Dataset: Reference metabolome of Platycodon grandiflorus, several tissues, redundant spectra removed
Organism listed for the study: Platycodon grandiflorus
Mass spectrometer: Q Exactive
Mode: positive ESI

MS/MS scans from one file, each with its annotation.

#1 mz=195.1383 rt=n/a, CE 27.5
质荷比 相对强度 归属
81.0706 100 C6H9+
67.0551 67 C5H7+
93.0705 65 C7H9+
79.0550 47 C6H7+
91.0548 45 C7H7+
95.0861 34 C7H11+
135.1170 33 C10H15+ (C2H4O2 lost)
107.0860 29 C8H11+ (C4H8O2 lost)
133.1014 27 C10H13+ (C2H6O2 lost)
69.0707 19 C5H9+
ID: The ion is C12H19O2+. Confidence 1.00.

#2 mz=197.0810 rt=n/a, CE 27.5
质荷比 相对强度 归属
151.0392 100 C8H7O3+ (C2H6O lost)
105.0340 58 C7H5O+ (C3H8O3 lost)
179.0705 21 C10H11O3+ (H2O lost)
73.0292 20 C3H5O2+
141.0699 18
129.0702 14
125.0600 13 C7H9O2+ (C3H4O2 lost)
154.0778 13
153.0700 12
150.9691 10
ID: C10H13O4+; most likely C10H12O4 as [M+H]+. No structure assigned. Confidence 0.97.

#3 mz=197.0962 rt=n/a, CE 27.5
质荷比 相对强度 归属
197.0963 100 C14H13O+ precursor
105.0340 92 C7H5O+ (C7H8 lost)
129.0701 90 C10H9+ (C4H4O lost)
141.0699 78 C11H9+ (C3H4O lost)
153.0700 68 C12H9+ (C2H4O lost)
154.0778 57 C12H10+•
128.0623 43 C10H8+•
115.0546 42 C9H7+ (C5H6O lost)
169.1013 22 C13H13+ (CO lost)
91.0548 21 C7H7+
ID: The ion is C14H13O+. Confidence 0.99.

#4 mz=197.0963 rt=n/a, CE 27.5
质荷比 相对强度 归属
153.0699 100 C12H9+ (C2H4O lost)
197.0963 97 C14H13O+ precursor
127.0544 86 C10H7+ (C4H6O lost)
152.0621 71 C12H8+•
141.0699 48 C11H9+ (C3H4O lost)
154.0778 44 C12H10+•
115.0546 41 C9H7+ (C5H6O lost)
128.0625 31 C10H8+•
71.0136 30
91.0548 21 C7H7+
ID: The ion is C14H13O+. Confidence 0.99.

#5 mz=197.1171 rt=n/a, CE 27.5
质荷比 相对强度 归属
179.1067 100 C11H15O2+ (H2O lost)
133.1013 85 C10H13+ (CH2O2 + H2O lost)
107.0859 80 C8H11+ (C3H6O3 lost)
197.1171 78 C11H17O3+ precursor
135.1169 58 C10H15+ (CH2O3 lost)
105.0703 36 C8H9+ (C3H8O3 lost)
161.0963 32 C11H13O+ (2 H2O lost)
93.0705 28 C7H9+
91.0547 25 C7H7+
81.0706 18 C6H9+
ID: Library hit: Loliolide; C11H16O3; [M+H]+; C1C(O)CC2(C)OC(=O)C=C2C1(C)C.

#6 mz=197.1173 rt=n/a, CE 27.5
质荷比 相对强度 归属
107.0859 100 C8H11+ (C3H6O3 lost)
133.1013 60 C10H13+ (CH2O2 + H2O lost)
197.1172 52 C11H17O3+ precursor
179.1066 42 C11H15O2+ (H2O lost)
105.0703 29 C8H9+ (C3H8O3 lost)
167.1068 24
93.0704 19 C7H9+
151.1118 19 C10H15O+ (CH2O2 lost)
161.0963 18 C11H13O+ (2 H2O lost)
119.0858 17 C9H11+ (C2H6O3 lost)
ID: Level 3: C11H16O3 | [M+H]+ | Loliolide or isomer | CC1(C)CC(O)CC2(C)OC(=O)C=C12

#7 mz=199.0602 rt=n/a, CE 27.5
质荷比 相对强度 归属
140.0469 100 C7H8O3+•
95.0497 27 C6H7O+
125.0236 16 C6H5O3+ (C3H6O2 lost)
155.0704 13 C8H11O3+ (CO2 lost)
123.0444 12 C7H7O2+ (C2H4O3 lost)
53.0395 5 C4H5+
181.0496 4 C9H9O4+ (H2O lost)
65.0394 4 C5H5+
67.0551 3 C5H7+
105.0452 3
ID: [M+H]+, C9H10O5, COc1cc(C(=O)O)cc(OC)c1O, Syringic acid [level 2]

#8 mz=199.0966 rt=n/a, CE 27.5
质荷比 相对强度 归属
167.0704 100 C9H11O3+ (CH4O lost)
121.0651 49 C8H9O+ (C2H6O3 lost)
93.0704 43 C7H9+
139.0754 33 C8H11O2+ (C2H4O2 lost)
91.0548 25 C7H7+
79.0550 24 C6H7+
123.0807 16 C8H11O+ (C2H4O3 lost)
149.0598 14 C9H9O2+ (CH6O2 lost)
95.0497 11 C6H7O+
86.0971 8
ID: C10H15O4+; most likely C10H14O4 as [M+H]+. No structure assigned. Confidence 0.97.

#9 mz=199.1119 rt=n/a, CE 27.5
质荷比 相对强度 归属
128.0623 100 C10H8+•
199.1118 81 C14H15O+ precursor
129.0702 67 C10H9+ (C4H6O lost)
155.0856 26 C12H11+ (C2H4O lost)
115.0546 25 C9H7+ (C5H8O lost)
153.0700 24 C12H9+ (C2H6O lost)
141.0699 23 C11H9+ (C3H6O lost)
143.0857 21 C11H11+ (C3H4O lost)
157.0650 20 C11H9O+ (C3H6 lost)
142.0779 18 C11H10+•
ID: The ion is C14H15O+. Confidence 1.00.

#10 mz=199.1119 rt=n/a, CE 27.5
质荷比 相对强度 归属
128.0623 100 C10H8+•
129.0701 65 C10H9+ (C4H6O lost)
199.1118 56 C14H15O+ precursor
153.0699 27 C12H9+ (C2H6O lost)
155.0856 26 C12H11+ (C2H4O lost)
115.0545 25 C9H7+ (C5H8O lost)
141.0699 19 C11H9+ (C3H6O lost)
155.0605 17
157.0650 17 C11H9O+ (C3H6 lost)
91.0548 16 C7H7+
ID: The ion is C14H15O+. Confidence 1.00.

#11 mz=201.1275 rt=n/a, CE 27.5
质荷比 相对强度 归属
201.1275 100 C14H17O+ precursor
145.1012 92 C11H13+ (C3H4O lost)
131.0857 72 C10H11+ (C4H6O lost)
159.1169 63 C12H15+ (C2H2O lost)
91.0548 42 C7H7+
71.0499 38 C4H7O+
117.0702 37 C9H9+ (C5H8O lost)
105.0703 30 C8H9+ (C6H8O lost)
159.0807 24 C11H11O+ (C3H6 lost)
129.0701 22 C10H9+ (C4H8O lost)
ID: The ion is C14H17O+. Confidence 1.00.

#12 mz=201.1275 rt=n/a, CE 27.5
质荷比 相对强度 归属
93.0341 100 C6H5O+
201.1276 29 C14H17O+ precursor
65.0394 19 C5H5+
131.0857 19 C10H11+ (C4H6O lost)
91.0548 16 C7H7+
79.0550 12 C6H7+
145.1014 11 C11H13+ (C3H4O lost)
117.0702 9 C9H9+ (C5H8O lost)
129.0701 9 C10H9+ (C4H8O lost)
121.0651 8 C8H9O+ (C6H8 lost)
ID: The ion is C14H17O+. Confidence 1.00.

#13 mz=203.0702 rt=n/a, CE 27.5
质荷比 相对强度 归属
147.0441 100 C9H7O2+ (C3H4O lost)
91.0548 50 C7H7+
203.0695 41 C12H11O3+ precursor
119.0495 39 C8H7O+ (C4H4O2 lost)
159.0441 37 C10H7O2+ (C2H4O lost)
103.0547 37 C8H7+
173.0598 33 C11H9O2+ (CH2O lost)
185.0597 22 C12H9O2+ (H2O lost)
131.0492 22 C9H7O+ (C3H4O2 lost)
115.0545 20 C9H7+ (C3H4O3 lost)
ID: The ion is C12H11O3+. Confidence 1.00.

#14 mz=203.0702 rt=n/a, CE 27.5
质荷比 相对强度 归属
147.0441 100 C9H7O2+ (C3H4O lost)
91.0548 50 C7H7+
203.0695 41 C12H11O3+ precursor
119.0495 39 C8H7O+ (C4H4O2 lost)
159.0441 37 C10H7O2+ (C2H4O lost)
103.0547 37 C8H7+
173.0598 33 C11H9O2+ (CH2O lost)
185.0597 22 C12H9O2+ (H2O lost)
131.0492 22 C9H7O+ (C3H4O2 lost)
115.0545 20 C9H7+ (C3H4O3 lost)
ID: The ion is C12H11O3+. Confidence 1.00.

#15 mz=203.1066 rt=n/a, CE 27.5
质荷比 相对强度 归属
203.1067 100 C13H15O2+ precursor
143.0856 71 C11H11+ (C2H4O2 lost)
128.0622 62 C10H8+•
171.0806 54 C12H11O+ (CH4O lost)
188.0833 41 C12H12O2+•
174.0676 41 C11H10O2+•
175.0755 40 C11H11O2+ (C2H4 lost)
160.0521 13 C10H8O2+•
115.0544 12 C9H7+ (C4H8O2 lost)
145.0649 11 C10H9O+ (C3H6O lost)
ID: The ion is C13H15O2+. Confidence 1.00.

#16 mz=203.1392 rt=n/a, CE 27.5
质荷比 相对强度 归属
86.0971 100 C5H12N+
132.1021 67 C6H14NO2+ (C3H5NO lost)
56.9657 9
157.1338 9 C8H17N2O+ (CH2O2 lost)
70.0659 8 C4H8N+
141.0547 7
161.0296 5
112.1127 5 C7H14N+ (C2H5NO3 lost)
157.0760 4
119.0191 4
ID: C9H19N2O3+; most likely C9H18N2O3 as [M+H]+. No structure assigned. Confidence 0.94.
Chance of each structure for C9H18N2O3 [M+H]+: Ala-Leu, CC(C)CC(NC(=O)C(C)N)C(=O)O (0.34) | other (0.66)

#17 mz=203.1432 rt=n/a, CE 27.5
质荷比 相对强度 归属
203.1432 100 C14H19O+ precursor
91.0548 81 C7H7+
105.0703 75 C8H9+ (C6H10O lost)
119.0858 55 C9H11+ (C5H8O lost)
79.0549 46 C6H7+
71.0500 41 C4H7O+
147.1168 32 C11H15+ (C3H4O lost)
93.0705 31 C7H9+
95.0860 30 C7H11+
143.0856 30 C11H11+ (C3H8O lost)
ID: The ion is C14H19O+. Confidence 1.00.

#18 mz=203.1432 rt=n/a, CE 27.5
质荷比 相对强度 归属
203.1433 100 C14H19O+ precursor
91.0548 60 C7H7+
105.0703 55 C8H9+ (C6H10O lost)
71.0500 35 C4H7O+
79.0549 34 C6H7+
119.0858 31 C9H11+ (C5H8O lost)
159.1170 21 C12H15+ (C2H4O lost)
93.0705 18 C7H9+
143.0856 18 C11H11+ (C3H8O lost)
95.0861 17 C7H11+
ID: The ion is C14H19O+. Confidence 1.00.

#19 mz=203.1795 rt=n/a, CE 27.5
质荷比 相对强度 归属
203.1796 100 C15H23+ precursor
147.1169 67 C11H15+ (C4H8 lost)
119.0858 66 C9H11+ (C6H12 lost)
105.0703 59 C8H9+ (C7H14 lost)
133.1014 55 C10H13+ (C5H10 lost)
161.1325 33 C12H17+ (C3H6 lost)
95.0861 32 C7H11+
81.0706 26 C6H9+
109.1015 21 C8H13+ (C7H10 lost)
69.0707 20 C5H9+
ID: The ion is C15H23+. Confidence 1.00.

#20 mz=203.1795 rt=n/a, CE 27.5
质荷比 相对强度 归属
203.1795 100 C15H23+ precursor
95.0861 61 C7H11+
147.1169 49 C11H15+ (C4H8 lost)
107.0859 45 C8H11+ (C7H12 lost)
109.1015 35 C8H13+ (C7H10 lost)
105.0703 30 C8H9+ (C7H14 lost)
81.0706 29 C6H9+
133.1013 27 C10H13+ (C5H10 lost)
119.0858 26 C9H11+ (C6H12 lost)
93.0705 18 C7H9+
ID: The ion is C15H23+. Confidence 1.00.

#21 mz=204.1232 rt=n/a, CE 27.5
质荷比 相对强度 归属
85.0291 100 C4H5O2+ acylcarnitine marker
204.1223 16 C9H18NO4+ precursor
60.0817 12 C3H10N+ protonated trimethylamine
145.0496 8 C6H9O4+ (C3H9N lost)
57.0344 3 C3H5O+
73.0292 2
97.0290 2
144.1019 2 C7H14NO2+ (C2H4O2 lost)
119.0190 2
ID: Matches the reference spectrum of Acetylcarnitine. Formula C9H17NO4, ion [M+H]+, structure [O-]C(=O)CC(C[N+](C)(C)C)OC(C)=O. Shorthand CAR 2:0.

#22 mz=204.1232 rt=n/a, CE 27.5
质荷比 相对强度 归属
85.0291 100 C4H5O2+ acylcarnitine marker
204.1220 15 C9H18NO4+ precursor
60.0816 12 C3H10N+ protonated trimethylamine
145.0495 7 C6H9O4+ (C3H9N lost)
57.0344 4 C3H5O+
97.0289 3
149.0230 3
119.0191 3
144.1021 2 C7H14NO2+ (C2H4O2 lost)
73.0291 2
ID: Level 2: Acetylcarnitine | C9H17NO4 | [M+H]+ | CC(=O)OC(CC(=O)[O-])C[N+](C)(C)C Lipid shorthand: CAR 2:0.

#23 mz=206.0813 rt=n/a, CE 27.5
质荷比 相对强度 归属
67.0551 100 C5H7+
95.0497 83 C6H7O+
206.0812 68 C11H12NO3+ precursor
178.0863 65 C10H12NO2+ (CO lost)
150.0915 20 C9H12NO+ (C2O2 lost)
91.0548 12 C7H7+
65.0394 11 C5H5+
84.0451 11 C4H6NO+
119.0494 9 C8H7O+ (C3H5NO2 lost)
110.0605 9 C6H8NO+ (C5H4O2 lost)
ID: The ion is C11H12NO3+. Confidence 0.98.

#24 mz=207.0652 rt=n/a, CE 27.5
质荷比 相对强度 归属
91.0548 100 C7H7+
119.0495 92 C8H7O+ (C3H4O3 lost)
175.0391 89 C10H7O3+ (CH4O lost)
147.0441 72 C9H7O2+ (C2H4O2 lost)
207.0652 53 C11H11O4+ precursor
192.0417 34 C10H8O4+•
149.0234 11 C8H5O3+ (C3H6O lost)
179.0701 10 C10H11O3+ (CO lost)
118.0418 9
65.0394 9 C5H5+
ID: The ion is C11H11O4+. Confidence 1.00.

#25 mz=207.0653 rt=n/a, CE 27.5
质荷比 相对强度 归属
91.0549 100 C7H7+ benzyl/tropylium
119.0495 98 C8H7O+ (C3H4O3 lost)
175.0391 82 C10H7O3+ (CH4O lost)
147.0442 75 C9H7O2+ coumaroyl acylium
207.0654 47 C11H11O4+ precursor
192.0419 36 C10H8O4+•
149.0237 15 C8H5O3+ (C3H6O lost)
118.0415 10 C8H6O+•
65.0394 10 C5H5+
179.0703 10 C10H11O3+ (CO lost)
ID: Sinapic acid, C11H12O5, [M+H-H2O]+, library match (level 2). SMILES COc1cc(C=CC(=O)O)cc(OC)c1O

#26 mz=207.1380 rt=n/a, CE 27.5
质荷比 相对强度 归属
85.0291 100 C4H5O2+
123.1171 64 C9H15+ (C4H4O2 lost)
207.1380 39 C13H19O2+ precursor
109.1015 17 C8H13+ (C5H6O2 lost)
81.0706 17 C6H9+
149.0962 13 C10H13O+ (C3H6O lost)
91.0548 13 C7H7+
125.0599 12 C7H9O2+ (C6H10 lost)
121.1015 11 C9H13+ (C4H6O2 lost)
189.1275 9 C13H17O+ (H2O lost)
ID: The ion is C13H19O2+. Confidence 1.00.

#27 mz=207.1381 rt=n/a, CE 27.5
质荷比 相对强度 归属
95.0861 100 C7H11+
123.0807 63 C8H11O+ (C5H8O lost)
67.0551 33 C5H7+
119.0858 28 C9H11+ (C4H8O2 lost)
207.1381 28 C13H19O2+ precursor
149.0963 26 C10H13O+ (C3H6O lost)
161.1327 18 C12H17+ (CH2O2 lost)
189.1276 16 C13H17O+ (H2O lost)
107.0860 16 C8H11+
105.0703 15 C8H9+
ID: The ion is C13H19O2+. Confidence 1.00.
Chance of each structure for C13H18O2 [M+H]+: 4-Oxo-b-ionone, CC(=O)C=CC1=C(C)C(=O)CCC1(C)C (0.08) | 3,5,5-trimethyl-4-[(E)-3-oxobut-1-enyl]cyclohex-2-en-1-one, CC(=O)C=CC1C(C)=CC(=O)CC1(C)C (0.05) | other (0.87)

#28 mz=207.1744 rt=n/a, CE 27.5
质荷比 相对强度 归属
207.1744 100 C14H23O+ precursor
69.0343 54 C4H5O+
123.1171 53 C9H15+ (C5H8O lost)
69.0707 17 C5H9+
81.0706 13 C6H9+
95.0861 7 C7H11+
111.1172 7 C8H15+ (C6H8O lost)
97.0653 6 C6H9O+
83.0498 6 C5H7O+
189.1638 5 C14H21+ (H2O lost)
ID: C14H23O+; most likely C14H22O as [M+H]+. No structure assigned. Confidence 0.92.
Chance of each structure for C14H22O [M+H]+: 1-(6-ethyl-2,6-dimethylcyclohex-2-en-1-yl)but-2-en-1-one, CC=CC(=O)C1C(C)=CCCC1(C)CC (0.07) | 1-(2,5,6,6-tetramethylcyclohex-2-en-1-yl)but-2-en-1-one, CC=CC(=O)C1C(C)=CCC(C)C1(C)C (0.03) | other (0.90)

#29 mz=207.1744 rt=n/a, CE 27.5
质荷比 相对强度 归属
207.1745 100 C14H23O+ precursor
189.1639 48 C14H21+ (H2O lost)
109.1016 40 C8H13+ (C6H10O lost)
95.0861 34 C7H11+
133.1013 31 C10H13+ (C4H10O lost)
119.0858 28 C9H11+ (C5H12O lost)
121.1014 25 C9H13+ (C5H10O lost)
81.0706 20 C6H9+
147.1169 18 C11H15+ (C3H8O lost)
105.0703 16 C8H9+
ID: The ion is C14H23O+. Confidence 1.00.

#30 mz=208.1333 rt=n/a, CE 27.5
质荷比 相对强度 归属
135.0442 100 C8H7O2+ (C4H11N lost)
208.1333 53 C12H18NO2+ precursor
89.0392 13 C7H5+
119.0495 6 C8H7O+ (C4H11NO lost)
107.0496 6 C7H7O+
105.0339 5 C7H5O+
149.0598 5 C9H9O2+ (C3H9N lost)
72.0452 5 C3H6NO+
100.0761 4 C5H10NO+
91.0548 4
ID: The ion is C12H18NO2+. Confidence 0.99.

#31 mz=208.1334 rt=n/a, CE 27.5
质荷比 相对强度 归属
119.0495 100 C8H7O+ (C4H11NO lost)
72.0816 29 C4H10N+
91.0548 10 C7H7+
109.0652 9 C7H9O+ (C5H9NO lost)
163.0754 9 C10H11O2+ (C2H7N lost)
208.1328 4 C12H18NO2+ precursor
120.0528 3
65.0394 2
190.1213 2
67.0551 2
ID: The ion is C12H18NO2+. Likely class: Benzene and substituted derivatives. Confidence 1.00.

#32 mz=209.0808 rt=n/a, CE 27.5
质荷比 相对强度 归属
149.0598 100 C9H9O2+ (C2H4O2 lost)
121.0650 83 C8H9O+ (C3H4O3 lost)
106.0418 82 C7H6O+•
91.0548 51 C7H7+
177.0547 40 C10H9O3+ (CH4O lost)
93.0341 34 C6H5O+
125.0599 26 C7H9O2+ (C4H4O2 lost)
103.0547 25 C8H7+
95.0498 21 C6H7O+
209.0806 21 C11H13O4+ precursor
ID: The ion is C11H13O4+. Confidence 1.00.

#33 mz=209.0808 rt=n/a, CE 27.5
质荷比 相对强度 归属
149.0598 100 C9H9O2+ (C2H4O2 lost)
121.0650 86 C8H9O+ (C3H4O3 lost)
106.0417 71 C7H6O+•
177.0547 62 C10H9O3+ (CH4O lost)
91.0548 53 C7H7+
209.0807 40 C11H13O4+ precursor
103.0547 28 C8H7+
93.0340 27 C6H5O+
93.0704 27 C7H9+
125.0600 23 C7H9O2+ (C4H4O2 lost)
ID: The ion is C11H13O4+. Confidence 1.00.

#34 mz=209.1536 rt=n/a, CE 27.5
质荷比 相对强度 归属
83.0499 100 C5H7O+
55.0551 65 C4H7+
167.1432 62 C11H19O+ (C2H2O lost)
83.0862 34 C6H11+
109.0651 31 C7H9O+
151.1119 30 C10H15O+ (C3H6O lost)
209.1539 27 C13H21O2+ precursor
107.0860 25 C8H11+
95.0498 23 C6H7O+
109.1016 23 C8H13+
ID: The ion is C13H21O2+. Confidence 1.00.

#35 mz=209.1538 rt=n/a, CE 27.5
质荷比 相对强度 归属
83.0499 100 C5H7O+
55.0551 71 C4H7+
167.1432 66 C11H19O+ (C2H2O lost)
83.0862 39 C6H11+
151.1119 32 C10H15O+ (C3H6O lost)
209.1539 31 C13H21O2+ precursor
95.0497 31 C6H7O+
121.1014 30 C9H13+ (C4H8O2 lost)
109.1016 28 C8H13+
109.0653 27 C7H9O+
ID: The ion is C13H21O2+. Confidence 1.00.

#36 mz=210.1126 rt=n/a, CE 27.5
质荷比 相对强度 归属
192.1020 100 C11H14NO2+ (H2O lost)
133.0649 62 C9H9O+ (C2H7NO2 lost)
145.0648 36 C10H9O+ (CH7NO2 lost)
107.0495 22 C7H7O+
210.1126 17 C11H16NO3+ precursor
162.0915 15 C10H12NO+ (CH4O2 lost)
174.0914 15 C11H12NO+ (2 H2O lost)
147.0804 14 C10H11O+ (CH5NO2 lost)
105.0703 14 C8H9+
157.0648 13 C11H9O+ (2 H2O + NH3 lost)
ID: C11H16NO3+; most likely C11H15NO3 as [M+H]+. No structure assigned. Confidence 0.98.

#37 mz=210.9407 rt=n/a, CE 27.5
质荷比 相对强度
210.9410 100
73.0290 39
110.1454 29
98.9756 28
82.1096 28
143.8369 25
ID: Unknown.

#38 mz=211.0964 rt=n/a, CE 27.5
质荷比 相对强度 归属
119.0494 100 C8H7O+ (C3H8O3 lost)
91.0548 98 C7H7+
151.0754 49 C9H11O2+ (C2H4O2 lost)
107.0496 41 C7H7O+
167.0705 40 C9H11O3+ (C2H4O lost)
149.0598 32 C9H9O2+ (C2H6O2 lost)
121.0651 30 C8H9O+ (C3H6O3 lost)
109.0652 22 C7H9O+
153.0547 21 C8H9O3+ (C3H6O lost)
105.0703 17 C8H9+
ID: The ion is C11H15O4+. Confidence 1.00.
